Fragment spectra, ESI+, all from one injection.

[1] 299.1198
strong (>30%): 138.0274 [C3H5N3NaO2+] 155.0540 167.0540 [C4H8N4NaO2+] 239.0864 [C6H12N6NaO3+ (CH4N2O lost)] 299.1192 [precursor]
medium (5-30%): 83.0218 95.0215 [C2H4N2NaO+] 112.0480 124.0483 [C3H7N3NaO+] 179.0538 [C5H8N4NaO2+] 196.0969 210.0596 [C5H9N5NaO3+ (C2H7N3O lost)] 227.0862
weak (<5%): 184.0808 196.0806 281.1124
Best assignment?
C7H16N8NaO4+; most likely C7H16N8O4 as [M+Na]+. No structure assigned. tR 22 s.
Structure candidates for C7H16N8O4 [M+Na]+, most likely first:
- Trimethylenetetraurea, NC(=O)NCNC(=O)NCNC(=O)NCNC(N)=O (0.49)
- something else (0.51)

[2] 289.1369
strong (>30%): 133.0721 145.0721 [C4H9N4O2+] 157.0721 [C5H9N4O2+]
medium (5-30%): 85.0398 [C3H5N2O+] 90.0663 102.0662 [C3H8N3O+] 114.0663 [C4H8N3O+] 116.0454 [C3H6N3O2+] 139.0500 157.0607 173.0121 174.0986 [C5H12N5O2+] 188.0783 [C5H10N5O3+] 191.0228 200.0783 [C6H10N5O3+ (C2H7N3O lost)] 217.1048 [C6H13N6O3+ (C2H4N2O lost)]
weak (<5%): 98.0967 128.0455 155.0018 173.0508 186.0990 186.1598 189.0065 191.0587 217.0371 229.1036 [C7H13N6O3+ (CH4N2O lost)] 229.1553 243.1400
What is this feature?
Composition C8H17N8O4+; not identified further. tR 28 s.

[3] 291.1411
strong (>30%): 139.0390 [C7H7O3+] 291.1414 [precursor]
medium (5-30%): 123.0441 [C7H7O2+] 130.1226 147.0441 165.0548 207.0653
weak (<5%): 95.0491 [C6H7O+] 116.0705 119.0491 151.0393 161.0593 179.0696 196.9532 205.9902 231.1704 267.9894
Annotation?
C11H24NaO7+; most likely C11H24O7 as [M+Na]+. No structure assigned. Another ion of the same compound would help confirm this. tR 44 s.

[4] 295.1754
strong (>30%): 83.0493 [C5H7O+] 127.0753 [C7H11O2+]
medium (5-30%): 81.0700 [C6H9+] 87.0441 [C4H7O2+] 89.0598 [C4H9O2+] 102.0552 115.0753 [C6H11O2+] 133.0863 [C6H13O3+] 295.1750 [precursor]
weak (<5%): 85.0649 [C5H9O+] 109.0648 113.0595 145.0869 151.0968 171.1014 189.1115 277.1642
Which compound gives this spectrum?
C13H27O7+; most likely C13H26O7 as [M+H]+. No structure assigned. tR 76 s.

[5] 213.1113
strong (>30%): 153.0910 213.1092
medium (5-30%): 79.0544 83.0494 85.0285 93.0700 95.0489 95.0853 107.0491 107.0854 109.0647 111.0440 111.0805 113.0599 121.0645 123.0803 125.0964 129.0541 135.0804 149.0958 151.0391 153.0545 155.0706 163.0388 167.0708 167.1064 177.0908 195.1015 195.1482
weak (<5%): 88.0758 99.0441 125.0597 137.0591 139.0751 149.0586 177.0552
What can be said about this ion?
Unassigned. tR 104 s.

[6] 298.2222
strong (>30%): 89.0597 [C4H9O2+] 104.1069 133.0859 [C6H13O3+] 253.1645 [C11H25O6+ (C2H7N lost)]
medium (5-30%): 87.0440 [C4H7O2+] 103.0753 [C5H11O2+] 124.9999 147.1013 [C7H15O3+] 151.0965 [C6H15O4+] 177.1119 184.0733 211.0596 226.1798 [C13H24NO2+ (H8O4 lost)] 241.9869 280.1233
weak (<5%): 86.0964 88.0479 103.0387 [C4H7O3+] 153.0550 172.9160 184.0588 191.1270 219.8264 236.0792 258.1606 262.1785 280.1533
Which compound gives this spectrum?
Composition C13H32NO6+; not identified further. tR 115 s.

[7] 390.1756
strong (>30%): 102.0914 133.0646 [C9H9O+] 161.0596 [C10H9O2+] 193.0857 [C11H13O3+] 390.1781 [precursor]
medium (5-30%): 105.0698 [C8H9+] 107.0490 [C7H7O+] 123.1166 [C9H15+] 140.1087 182.0539 211.0963 [C11H15O4+]
weak (<5%): 205.8895 324.7561
Best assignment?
Composition C17H28NO9+; not identified further. tR 121 s.

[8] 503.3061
strong (>30%): 83.0493 [C5H7O+] 87.0441 [C4H7O2+] 89.0597 [C4H9O2+]
medium (5-30%): 97.0648 [C6H9O+] 109.0647 [C7H9O+] 113.0596 [C6H9O2+] 127.0753 [C7H11O2+] 133.0859 [C6H13O3+] 141.0910 [C8H13O2+] 157.0860 [C8H13O3+] 171.1014 [C9H15O3+] 503.3083 [precursor]
weak (<5%): 81.0699 85.0648 95.0491 101.0597 [C5H9O2+] 103.0753 115.0753 [C6H11O2+] 131.0702 139.0755 145.0859 159.1018 163.0963 177.1120 195.1226 201.1116 215.1282
Identity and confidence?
Composition C22H47O12+; not identified further. Likely class: Organooxygen compounds. tR 168 s.

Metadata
Species named by the depositors: Homo sapiens
Instrument: Q Exactive
Material: surface swab
Extract: ethanol
Setting: house
Title: Homechem LCMS data
